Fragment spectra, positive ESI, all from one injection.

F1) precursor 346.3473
346.3466 (100, C24H44N+ (precursor)), 91.0538 (73, C7H7+), 254.2845 (15, C17H36N+), 255.2857 (4)
Composition C24H44N+; not identified further. Class: Benzene and substituted derivatives. (p = 1.00). tR 12.9 min.
Ranked candidates: benzyl-dimethyl-pentadecylazanium, CCCCCCCCCCCCCCC[N+](C)(C)Cc1ccccc1 as [M]+ (0.23) | N-benzylheptadecan-1-amine, CCCCCCCCCCCCCCCCCNCc1ccccc1 as [M+H]+ (0.10) | N-benzyl-N-methylhexadecan-1-amine, CCCCCCCCCCCCCCCCN(C)Cc1ccccc1 as [M+H]+ (0.03) | none of these (0.64)

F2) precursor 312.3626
312.3626 (100, C21H46N+ (precursor)), 172.2062 (12, C11H26N+), 186.2214 (12, C12H28N+), 187.2240 (2), 170.1915 (2)
Ion C21H46N+, likely [M]+ of C21H46N; structure open. Class: Organonitrogen compounds. (p = 0.96). tR 12.9 min.
Ranked candidates for C21H46N [M]+: decyl-dimethyl-nonylazanium, CCCCCCCCCC[N+](C)(C)CCCCCCCCC (0.42) | none of these (0.58)

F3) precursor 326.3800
326.3797 (100, C22H48N+ (precursor)), 186.2218 (33, C12H28N+), 187.2248 (6), 184.2059 (5, C12H26N+), 85.1010 (1, C6H13+), 71.0854 (1), 185.2089 (1)
[M]+ of C22H48N: Didecyl-dimethylammonium, CCCCCCCCCC[N+](C)(C)CCCCCCCCCC, or an isomer much like it. (p = 0.96). tR 12.9 min.
Ranked candidates for C22H48N [M]+: Didecyl-dimethylammonium, CCCCCCCCCC[N+](C)(C)CCCCCCCCCC (0.96) | none of these (0.04)

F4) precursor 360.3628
360.3621 (100, C25H46N+ (precursor)), 91.0542 (50, C7H7+), 324.3620 (7), 268.2994 (7, C18H38N+), 136.1117 (7, C9H14N+), 92.0578 (4)
Composition C25H46N+; not identified further. (p = 1.00). tR 12.9 min.

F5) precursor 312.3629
312.3622 (100, C21H46N+ (precursor)), 186.2216 (13, C12H28N+), 172.2061 (12, C11H26N+), 173.2091 (2), 187.2239 (2), 184.2061 (1, C12H26N+), 170.1902 (1, C11H24N+)
Composition C21H46N+; not identified further. Class: Organonitrogen compounds. (p = 1.00). tR 12.9 min.

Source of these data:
Organism: Burkholderia
MS platform: impact
Extract: solid-phase extraction
Strain: Burkholderia cenocepacia K56-2
Genotype: hmgA variant
Medium: LB
Title: Burkholderia trimethoprim LB
Keywords: Burkholderia, Trimethoprim
Repository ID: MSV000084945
